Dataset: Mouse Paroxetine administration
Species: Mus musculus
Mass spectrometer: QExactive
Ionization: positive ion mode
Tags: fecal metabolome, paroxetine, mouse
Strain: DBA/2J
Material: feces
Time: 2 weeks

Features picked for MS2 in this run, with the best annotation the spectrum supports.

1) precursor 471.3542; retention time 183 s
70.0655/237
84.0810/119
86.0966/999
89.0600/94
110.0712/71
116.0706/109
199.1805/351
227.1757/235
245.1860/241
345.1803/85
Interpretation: C24H47N4O5+; most likely C24H46N4O5 as [M+H]+. No structure assigned.
Annotated peaks: 245.1860 C12H25N2O3+ | 227.1757 C12H23N2O2+ | 199.1805 C11H23N2O+ | 116.0706 C5H10NO2+ | 110.0712 C5H8N3+ | 86.0966 C5H12N+ | 84.0810 C5H10N+ | 70.0655 C4H8N+

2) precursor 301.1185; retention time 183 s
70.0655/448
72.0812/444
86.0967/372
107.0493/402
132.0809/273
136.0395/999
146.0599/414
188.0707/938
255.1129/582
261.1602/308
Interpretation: C16H17N2O4+; most likely C16H16N2O4 as [M+H]+. No structure assigned.
Annotated peaks: 255.1129 C15H15N2O2+ (CH2O2 lost) | 188.0707 C11H10NO2+ | 146.0599 C9H8NO+ | 136.0395 C7H6NO2+ | 132.0809 C9H10N+ | 107.0493 C7H7O+ | 72.0812 C4H10N+ | 70.0655 C4H8N+

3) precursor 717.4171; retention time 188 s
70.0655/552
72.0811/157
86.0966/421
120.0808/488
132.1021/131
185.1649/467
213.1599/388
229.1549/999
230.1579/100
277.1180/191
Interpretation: C36H57N6O9+; most likely C36H56N6O9 as [M+H]+. No structure assigned. Likely class: Polypeptides.
Annotated peaks: 277.1180 C14H17N2O4+ | 229.1549 C11H21N2O3+ | 213.1599 C11H21N2O2+ | 185.1649 C10H21N2O+ | 132.1021 C6H14NO2+ | 120.0808 C8H10N+ | 86.0966 C5H12N+ | 72.0811 C4H10N+ | 70.0655 C4H8N+

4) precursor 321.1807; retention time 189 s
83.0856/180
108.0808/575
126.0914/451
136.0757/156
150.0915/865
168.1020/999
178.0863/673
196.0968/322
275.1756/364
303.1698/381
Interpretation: C17H25N2O4+; most likely C17H24N2O4 as [M+H]+. No structure assigned.
Annotated peaks: 303.1698 C17H23N2O3+ (H2O lost) | 275.1756 C16H23N2O2+ (CH2O2 lost) | 196.0968 C10H14NO3+ | 178.0863 C10H12NO2+ | 168.1020 C9H14NO2+ | 150.0915 C9H12NO+ | 136.0757 C8H10NO+ | 126.0914 C7H12NO+ | 108.0808 C7H10N+ | 83.0856 C6H11+

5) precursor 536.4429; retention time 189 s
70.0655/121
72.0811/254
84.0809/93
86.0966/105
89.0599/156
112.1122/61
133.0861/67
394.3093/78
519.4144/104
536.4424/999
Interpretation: C31H58N3O4+; most likely C31H57N3O4 as [M+H]+. No structure assigned. Likely class: Steroids and steroid derivatives.
Annotated peaks: 536.4424 precursor | 519.4144 C31H55N2O4+ (NH3 lost) | 394.3093 C24H42O4+• | 112.1122 C7H14N+ | 86.0966 C5H12N+ | 84.0809 C5H10N+ | 72.0811 C4H10N+ | 70.0655 C4H8N+
Ranked candidates for C31H57N3O4 [M+H]+: CC(CCC(=O)NCCCNCCCCN)C1CCC2C3C(O)C(O)C4CC(O)CCC4(C)C3CCC12C (in silico), p=10% | CC(CCC(=O)NCCCNCCCCN)C1C(O)CC2C3C(O)CC4CC(O)CCC4(C)C3CCC21C (in silico), p=3% | other, p=87%

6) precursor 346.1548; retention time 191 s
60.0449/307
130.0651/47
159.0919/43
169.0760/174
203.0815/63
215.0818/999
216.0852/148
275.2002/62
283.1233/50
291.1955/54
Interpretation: C21H20N3O2+; most likely C21H19N3O2 as [M+H]+. No structure assigned.
Annotated peaks: 283.1233 C20H15N2+ (CH5NO2 lost) | 215.0818 C12H11N2O2+ | 203.0815 C11H11N2O2+ | 169.0760 C11H9N2+ | 159.0919 C10H11N2+ | 130.0651 C9H8N+ | 60.0449 C2H6NO+
Ranked candidates for C21H19N3O2 [M+H]+: O=C(O)C1Cc2c([nH]c3ccccc23)C(Cc2c[nH]c3ccccc23)N1, p=48% | O=C(O)C1Cc2c([nH]c3ccccc23)C(Cc2cc3ccccc3[nH]2)N1, p=7% | O=C1NC(Cc2c[nH]c3ccccc23)C(=O)N2Cc3ccccc3CC12, p=3% | other, p=42%

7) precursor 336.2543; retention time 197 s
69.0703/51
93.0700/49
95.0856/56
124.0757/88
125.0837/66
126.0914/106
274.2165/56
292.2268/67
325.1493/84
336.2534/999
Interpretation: The ion is C20H34NO3+.
Annotated peaks: 336.2534 precursor | 292.2268 C18H30NO2+ (C2H4O lost) | 274.2165 C18H28NO+ (C2H6O2 lost) | 126.0914 C7H12NO+ | 124.0757 C7H10NO+ | 95.0856 C7H11+ | 93.0700 C7H9+ | 69.0703 C5H9+

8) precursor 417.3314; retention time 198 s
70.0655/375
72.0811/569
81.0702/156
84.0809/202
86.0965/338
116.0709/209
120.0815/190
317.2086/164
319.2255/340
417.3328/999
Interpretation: The ion is C22H45N2O5+.
Annotated peaks: 417.3328 precursor | 317.2086 C15H29N2O5+ | 120.0815 C8H10N+ | 116.0709 C5H10NO2+ | 86.0965 C5H12N+ | 84.0809 C5H10N+ | 81.0702 C6H9+ | 72.0811 C4H10N+ | 70.0655 C4H8N+

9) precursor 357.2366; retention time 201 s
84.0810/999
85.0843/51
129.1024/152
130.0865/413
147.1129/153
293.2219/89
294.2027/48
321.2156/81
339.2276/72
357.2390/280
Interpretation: Level 3: related to FA 11:1 amide of lysine, with +CO2 (+43.9898 Da). So [M+H]+ of C18H32N2O5. Likely change: a carboxyl group added. The formula is firmer than the structure.
Annotated peaks: 357.2390 precursor | 147.1129 C6H15N2O2+ | 130.0865 C6H12NO2+ | 129.1024 C6H13N2O+ | 84.0810 C5H10N+

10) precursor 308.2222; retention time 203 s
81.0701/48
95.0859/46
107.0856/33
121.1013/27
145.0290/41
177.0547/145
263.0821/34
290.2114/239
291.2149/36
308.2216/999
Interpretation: The ion is C18H30NO3+.
Annotated peaks: 308.2216 precursor | 290.2114 C18H28NO2+ (H2O lost) | 145.0290 C9H5O2+ | 121.1013 C9H13+ | 107.0856 C8H11+ | 95.0859 C7H11+ | 81.0701 C6H9+

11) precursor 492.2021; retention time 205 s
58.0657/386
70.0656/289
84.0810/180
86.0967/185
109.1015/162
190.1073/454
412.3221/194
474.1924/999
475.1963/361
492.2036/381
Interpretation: Precursor ion composition C28H30NO7+; no structure assigned.
Annotated peaks: 492.2036 precursor | 474.1924 C28H28NO6+ (H2O lost) | 190.1073 C8H16NO4+ | 109.1015 C8H13+ | 86.0967 C5H12N+ | 84.0810 C5H10N+ | 70.0656 C4H8N+ | 58.0657 C3H8N+

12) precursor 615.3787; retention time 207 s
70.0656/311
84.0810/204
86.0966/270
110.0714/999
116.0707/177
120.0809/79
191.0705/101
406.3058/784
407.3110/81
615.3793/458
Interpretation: C33H51N4O7+; most likely C33H50N4O7 as [M+H]+. No structure assigned. Likely class: Carboxylic acids and derivatives.
Annotated peaks: 615.3793 precursor | 406.3058 C23H40N3O3+ | 191.0705 C11H11O3+ | 120.0809 C8H10N+ | 116.0707 C5H10NO2+ | 110.0714 C5H8N3+ | 86.0966 C5H12N+ | 84.0810 C5H10N+ | 70.0656 C4H8N+
Ranked candidates for C33H50N4O7 [M+H]+: O=C(O)CCCCCCCCCCCCCCCCC(=O)NC(Cc1cnc[nH]1)C(=O)NC(Cc1ccc(O)cc1)C(=O)O (in silico), p=17% | other, p=83%

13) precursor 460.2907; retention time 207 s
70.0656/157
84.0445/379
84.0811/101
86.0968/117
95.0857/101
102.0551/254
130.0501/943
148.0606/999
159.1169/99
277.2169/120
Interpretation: C23H42NO8+; most likely C23H41NO8 as [M+H]+. No structure assigned. Likely class: Carboxylic acids and derivatives.
Annotated peaks: 277.2169 C18H29O2+ | 159.1169 C12H15+ | 148.0606 C5H10NO4+ | 130.0501 C5H8NO3+ | 102.0551 C4H8NO2+ | 95.0857 C7H11+ | 86.0968 C5H12N+ | 84.0811 C5H10N+ | 84.0445 C4H6NO+ | 70.0656 C4H8N+

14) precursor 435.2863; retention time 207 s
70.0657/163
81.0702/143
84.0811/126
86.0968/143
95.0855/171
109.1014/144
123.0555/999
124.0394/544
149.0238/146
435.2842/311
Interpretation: The ion is C24H39N2O5+. Another ion of the same compound would help confirm this.
Annotated peaks: 435.2842 precursor | 149.0238 C8H5O3+ | 124.0394 C6H6NO2+ | 123.0555 C6H7N2O+ | 109.1014 C8H13+ | 95.0855 C7H11+ | 86.0968 C5H12N+ | 84.0811 C5H10N+ | 81.0702 C6H9+ | 70.0657 C4H8N+

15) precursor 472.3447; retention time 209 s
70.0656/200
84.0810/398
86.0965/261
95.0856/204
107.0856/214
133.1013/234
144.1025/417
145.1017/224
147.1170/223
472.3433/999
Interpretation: Best ion formula, uncertain: C29H46NO4+. Another ion of the same compound would help confirm this.
Annotated peaks: 472.3433 precursor | 147.1170 C11H15+ | 145.1017 C11H13+ | 133.1013 C10H13+ | 107.0856 C8H11+ | 95.0856 C7H11+

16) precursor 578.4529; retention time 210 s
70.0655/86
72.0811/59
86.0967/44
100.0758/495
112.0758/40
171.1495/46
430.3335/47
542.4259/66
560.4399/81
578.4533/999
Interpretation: C33H60N3O5+; most likely C33H59N3O5 as [M+H]+. No structure assigned. Likely class: Steroids and steroid derivatives.
Annotated peaks: 578.4533 precursor | 560.4399 C33H58N3O4+ (H2O lost) | 430.3335 C27H44NO3+ | 171.1495 C9H19N2O+ | 112.0758 C6H10NO+ | 100.0758 C5H10NO+ | 86.0967 C5H12N+ | 72.0811 C4H10N+ | 70.0655 C4H8N+
Ranked candidates for C33H59N3O5 [M+H]+: CC(=O)NCCCCNCCCNC(=O)CCC(C)C1CCC2C3C(O)C(O)C4CC(O)CCC4(C)C3CCC12C, p=12% | N-acetyl-spermidine-CA, CC(=O)NCCCCNCCCNC(=O)CCC(C)C1CCC2C3C(O)CC4CC(O)CCC4(C)C3CC(O)C12C, p=9% | CC(=O)NCCCNCCCCNC(=O)CCC(C)C1CCC2C3C(O)CC4CC(O)CCC4(C)C3CC(O)C12C (in silico), p=3% | other, p=76%

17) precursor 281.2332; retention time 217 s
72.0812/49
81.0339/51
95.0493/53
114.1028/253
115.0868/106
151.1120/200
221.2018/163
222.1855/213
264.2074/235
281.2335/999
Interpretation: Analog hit: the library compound | CCCCCCCCCC(=O)NCCCCN=C(N)N | [M+H]+ | delta -4.0313 | -H4. Ion C15H29N4O+, neutral C15H28N4O. The link is tentative.
Annotated peaks: 281.2335 precursor | 264.2074 C15H26N3O+ (NH3 lost) | 222.1855 C14H24NO+ (CH5N3 lost) | 221.2018 C14H25N2+ (CH4N2O lost) | 151.1120 C10H15O+ | 115.0868 C5H11N2O+ | 114.1028 C5H12N3+ | 72.0812 C4H10N+

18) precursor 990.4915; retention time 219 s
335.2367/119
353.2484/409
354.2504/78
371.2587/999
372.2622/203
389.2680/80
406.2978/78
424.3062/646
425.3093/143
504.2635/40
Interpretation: The ion is C48H80NO16S2+. Likely class: Steroids and steroid derivatives. Another ion of the same compound would help confirm this.
Annotated peaks: 389.2680 C24H37O4+ | 371.2587 C24H35O3+ | 353.2484 C24H33O2+ | 335.2367 C24H31O+

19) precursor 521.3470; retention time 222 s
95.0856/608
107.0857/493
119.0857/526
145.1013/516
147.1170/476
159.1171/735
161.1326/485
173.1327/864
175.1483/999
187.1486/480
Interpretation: C30H49O7+; most likely C30H48O7 as [M+H]+. No structure assigned.
Annotated peaks: 187.1486 C14H19+ | 175.1483 C13H19+ | 173.1327 C13H17+ | 161.1326 C12H17+ | 159.1171 C12H15+ | 147.1170 C11H15+ | 145.1013 C11H13+ | 119.0857 C9H11+ | 107.0857 C8H11+ | 95.0856 C7H11+

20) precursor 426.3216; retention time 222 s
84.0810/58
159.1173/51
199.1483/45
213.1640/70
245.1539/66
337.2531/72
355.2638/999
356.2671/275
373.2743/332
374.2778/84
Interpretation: The ion is C24H44NO5+. Likely class: Steroids and steroid derivatives.
Annotated peaks: 373.2743 C24H37O3+ (2 H2O + NH3 lost) | 355.2638 C24H35O2+ (H9NO3 lost) | 337.2531 C24H33O+ (H11NO4 lost) | 213.1640 C16H21+ | 199.1483 C15H19+ | 159.1173 C12H15+

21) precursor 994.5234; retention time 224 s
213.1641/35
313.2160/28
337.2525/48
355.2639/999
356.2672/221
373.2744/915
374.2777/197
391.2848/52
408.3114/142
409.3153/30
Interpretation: The ion is C48H84NO16S2+. Another ion of the same compound would help confirm this.
Annotated peaks: 408.3114 C24H42NO4+ | 391.2848 C24H39O4+ | 373.2744 C24H37O3+ | 355.2639 C24H35O2+ | 337.2525 C24H33O+

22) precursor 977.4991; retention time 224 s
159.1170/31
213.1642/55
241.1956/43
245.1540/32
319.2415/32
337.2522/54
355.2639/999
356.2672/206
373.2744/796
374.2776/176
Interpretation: The ion is C48H81O16S2+. Likely class: Steroids and steroid derivatives.
Annotated peaks: 373.2744 C24H37O3+ | 355.2639 C24H35O2+ | 337.2522 C24H33O+ | 241.1956 C18H25+ | 213.1642 C16H21+
Ranked candidates for C24H40O8S [2M+H]+: Cholic acid 3-sulfate, CC(CCC(=O)O)C1CCC2C3C(O)CC4CC(OS(=O)(=O)O)CCC4(C)C3CC(O)C12C, p=13% | other, p=87%

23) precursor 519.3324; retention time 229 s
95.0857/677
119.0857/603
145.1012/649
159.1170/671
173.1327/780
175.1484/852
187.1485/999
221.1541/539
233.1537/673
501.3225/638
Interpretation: Best ion formula, uncertain: C30H47O7+.
Annotated peaks: 501.3225 C30H45O6+ (H2O lost) | 233.1537 C15H21O2+ | 221.1541 C14H21O2+ | 187.1485 C14H19+ | 175.1484 C13H19+ | 173.1327 C13H17+ | 159.1170 C12H15+ | 145.1012 C11H13+ | 119.0857 C9H11+ | 95.0857 C7H11+

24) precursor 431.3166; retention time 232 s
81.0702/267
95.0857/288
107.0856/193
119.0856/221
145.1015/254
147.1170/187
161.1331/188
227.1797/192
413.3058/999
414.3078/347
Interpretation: The ion is C27H43O4+. Likely class: Steroids and steroid derivatives.
Annotated peaks: 413.3058 C27H41O3+ (H2O lost) | 227.1797 C17H23+ | 161.1331 C12H17+ | 147.1170 C11H15+ | 145.1015 C11H13+ | 119.0856 C9H11+ | 107.0856 C8H11+ | 95.0857 C7H11+ | 81.0702 C6H9+

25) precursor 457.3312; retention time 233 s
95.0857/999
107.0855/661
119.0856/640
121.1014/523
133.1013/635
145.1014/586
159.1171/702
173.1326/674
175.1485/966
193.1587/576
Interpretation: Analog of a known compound (CC(=CCCC(C)C1CCC2(C)C3=CCC4C(C)(C)C(=O)CCC4(C)C3CCC12C)C(=O)O); mass difference +1.9793, +O -CH2. Formula C29H44O4, [M+H]+. The scaffold is a hypothesis.
Annotated peaks: 175.1485 C13H19+ | 173.1326 C13H17+ | 159.1171 C12H15+ | 145.1014 C11H13+ | 133.1013 C10H13+ | 121.1014 C9H13+ | 119.0856 C9H11+ | 107.0855 C8H11+ | 95.0857 C7H11+

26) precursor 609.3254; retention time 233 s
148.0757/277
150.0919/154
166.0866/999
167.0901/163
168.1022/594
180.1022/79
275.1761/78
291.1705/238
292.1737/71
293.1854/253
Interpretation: The ion is C33H45N4O7+. Likely class: Tetrapyrroles and derivatives.
Annotated peaks: 293.1854 C16H25N2O3+ | 291.1705 C16H23N2O3+ | 275.1761 C16H23N2O2+ | 180.1022 C10H14NO2+ | 168.1022 C9H14NO2+ | 166.0866 C9H12NO2+ | 150.0919 C9H12NO+ | 148.0757 C9H10NO+

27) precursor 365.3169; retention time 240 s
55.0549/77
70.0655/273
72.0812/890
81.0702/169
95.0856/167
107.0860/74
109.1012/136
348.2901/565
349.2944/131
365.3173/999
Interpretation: The ion is C22H41N2O2+.
Annotated peaks: 365.3173 precursor | 348.2901 C22H38NO2+ (NH3 lost) | 109.1012 C8H13+ | 107.0860 C8H11+ | 95.0856 C7H11+ | 81.0702 C6H9+ | 72.0812 C4H10N+ | 70.0655 C4H8N+ | 55.0549 C4H7+

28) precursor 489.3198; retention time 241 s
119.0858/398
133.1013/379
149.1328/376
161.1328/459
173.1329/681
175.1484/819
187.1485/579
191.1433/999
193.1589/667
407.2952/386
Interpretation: C29H45O6+; most likely C29H44O6 as [M+H]+. No structure assigned.
Annotated peaks: 407.2952 C28H39O2+ (CH6O4 lost) | 193.1589 C13H21O+ | 191.1433 C13H19O+ | 187.1485 C14H19+ | 175.1484 C13H19+ | 173.1329 C13H17+ | 161.1328 C12H17+ | 149.1328 C11H17+ | 133.1013 C10H13+ | 119.0858 C9H11+
Ranked candidates for C29H44O6 [M+H]+: CC1(C)CCC2(C(=O)O)CCC3=C(CCC4C3(C)CCC3C4(C)CC(O)C(O)C3(C)C(=O)O)C2C1, p=16% | other, p=84%

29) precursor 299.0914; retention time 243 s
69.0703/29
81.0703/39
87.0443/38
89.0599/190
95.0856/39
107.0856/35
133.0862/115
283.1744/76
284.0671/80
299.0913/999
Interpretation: Ion C17H15O5+; neutral C17H14O5, RDBE 11; structure open.
Annotated peaks: 299.0913 precursor | 284.0671 C16H12O5+• | 87.0443 C4H7O2+ | 81.0703 C6H9+ | 69.0703 C5H9+

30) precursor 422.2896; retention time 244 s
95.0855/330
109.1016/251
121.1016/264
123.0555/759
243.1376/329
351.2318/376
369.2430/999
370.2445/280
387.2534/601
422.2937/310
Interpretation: C24H40NO5+; most likely C24H36O5 as [M+NH4]+. No structure assigned. Likely class: Steroids and steroid derivatives.
Annotated peaks: 422.2937 precursor | 387.2534 C24H35O4+ (H2O + NH3 lost) | 369.2430 C24H33O3+ (2 H2O + NH3 lost) | 351.2318 C24H31O2+ (H9NO3 lost) | 121.1016 C9H13+ | 109.1016 C8H13+ | 95.0855 C7H11+

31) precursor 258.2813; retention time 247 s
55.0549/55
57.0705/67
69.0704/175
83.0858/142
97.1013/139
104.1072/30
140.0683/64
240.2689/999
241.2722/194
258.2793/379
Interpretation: C16H36NO+; most likely C16H35NO as [M+H]+. No structure assigned.
Annotated peaks: 258.2793 precursor | 240.2689 C16H34N+ (H2O lost) | 97.1013 C7H13+ | 83.0858 C6H11+ | 69.0704 C5H9+ | 57.0705 C4H9+ | 55.0549 C4H7+
Ranked candidates for C16H35NO [M+H]+: 1-aminohexadecan-2-ol, CCCCCCCCCCCCCCC(O)CN, p=22% | CCCCCCCCCCCCC(O)CCCN (in silico), p=3% | other, p=75%

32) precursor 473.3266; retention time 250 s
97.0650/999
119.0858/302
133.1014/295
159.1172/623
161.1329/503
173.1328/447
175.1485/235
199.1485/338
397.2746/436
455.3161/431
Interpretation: The ion is C29H45O5+.
Annotated peaks: 455.3161 C29H43O4+ (H2O lost) | 397.2746 C26H37O3+ (C3H8O2 lost) | 199.1485 C15H19+ | 175.1485 C13H19+ | 173.1328 C13H17+ | 161.1329 C12H17+ | 159.1172 C12H15+ | 133.1014 C10H13+ | 119.0858 C9H11+ | 97.0650 C6H9O+

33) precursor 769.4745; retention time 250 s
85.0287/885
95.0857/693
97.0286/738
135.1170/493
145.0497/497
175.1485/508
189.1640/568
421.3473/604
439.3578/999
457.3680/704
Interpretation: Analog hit: Cauloside C | CC1(C)CCC2(C(=O)O)CCC3(C)C(=CCC4C5(C)CCC(OC6OCC(O)C(O)C6OC6OC(CO)C(O)C(O)C6O)C(C)(CO)C5CCC43C)C2C1 | [M+H]+ | delta +2.0157 | +H2. Ion C41H69O13+, neutral C41H68O13. The scaffold is a hypothesis.
Annotated peaks: 457.3680 C30H49O3+ | 439.3578 C30H47O2+ | 189.1640 C14H21+ | 175.1485 C13H19+ | 145.0497 C6H9O4+ | 135.1170 C10H15+ | 97.0286 C5H5O2+ | 95.0857 C7H11+ | 85.0287 C4H5O2+

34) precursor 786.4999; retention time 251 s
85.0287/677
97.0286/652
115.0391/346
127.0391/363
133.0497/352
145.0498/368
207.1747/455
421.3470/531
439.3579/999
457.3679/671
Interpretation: C41H72NO13+; most likely C41H68O13 as [M+NH4]+. No structure assigned. Likely class: Prenol lipids.
Annotated peaks: 457.3679 C30H49O3+ | 439.3579 C30H47O2+ | 421.3470 C30H45O+ | 207.1747 C14H23O+ | 145.0498 C6H9O4+ | 133.0497 C5H9O4+ | 127.0391 C6H7O3+ | 115.0391 C5H7O3+ | 97.0286 C5H5O2+ | 85.0287 C4H5O2+

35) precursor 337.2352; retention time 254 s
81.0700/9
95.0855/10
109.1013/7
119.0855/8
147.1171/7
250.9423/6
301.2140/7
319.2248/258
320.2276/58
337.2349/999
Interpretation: C18H34NaO4+; most likely C18H34O4 as [M+Na]+. No structure assigned.
Annotated peaks: 337.2349 precursor | 319.2248 C18H32NaO3+ (H2O lost)

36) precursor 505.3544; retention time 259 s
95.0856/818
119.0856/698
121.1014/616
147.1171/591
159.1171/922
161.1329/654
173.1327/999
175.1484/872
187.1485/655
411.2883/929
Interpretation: C30H49O6+; most likely C30H48O6 as [M+H]+. No structure assigned. Likely class: Prenol lipids.
Annotated peaks: 411.2883 C27H39O3+ (C3H10O3 lost) | 187.1485 C14H19+ | 175.1484 C13H19+ | 173.1327 C13H17+ | 161.1329 C12H17+ | 159.1171 C12H15+ | 147.1171 C11H15+ | 121.1014 C9H13+ | 119.0856 C9H11+ | 95.0856 C7H11+
Ranked candidates for C30H48O6 [M+H]+: Myrianthic acid, CC1CCC2(C(=O)O)CCC3(C)C(=CCC4C5(C)CC(O)C(O)C(C)(CO)C5CCC43C)C2C1(C)O, p=12% | 1,2,3,19-Tetrahydroxyurs-12-en-28-oic acid, CC1CCC2(C(=O)O)CCC3(C)C(=CCC4C5(C)C(O)C(O)C(O)C(C)(C)C5CCC43C)C2C1(C)O, p=3% | other, p=85%

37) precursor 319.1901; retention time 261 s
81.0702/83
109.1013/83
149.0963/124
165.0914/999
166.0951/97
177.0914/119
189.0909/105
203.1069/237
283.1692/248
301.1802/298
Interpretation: The ion is C19H27O4+.
Annotated peaks: 301.1802 C19H25O3+ (H2O lost) | 283.1692 C19H23O2+ (2 H2O lost) | 203.1069 C13H15O2+ | 189.0909 C12H13O2+ | 177.0914 C11H13O2+ | 165.0914 C10H13O2+ | 149.0963 C10H13O+ | 109.1013 C8H13+ | 81.0702 C6H9+

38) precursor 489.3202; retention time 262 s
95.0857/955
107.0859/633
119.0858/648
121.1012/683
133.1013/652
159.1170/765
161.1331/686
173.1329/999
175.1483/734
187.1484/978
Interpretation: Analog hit: a known compound | CC1CCC2(C(=O)O)CCC3(C)C(=CCC4C5(C)C(O)C(O)C(O)C(C)(C)C5CCC43C)C2C1(C)O | [M+H]+ | delta -16.0313 | -CH4. Ion C29H45O6+, neutral C29H44O6. The formula is firmer than the structure.
Annotated peaks: 187.1484 C14H19+ | 175.1483 C13H19+ | 173.1329 C13H17+ | 161.1331 C12H17+ | 159.1170 C12H15+ | 133.1013 C10H13+ | 121.1012 C9H13+ | 119.0858 C9H11+ | 107.0859 C8H11+ | 95.0857 C7H11+
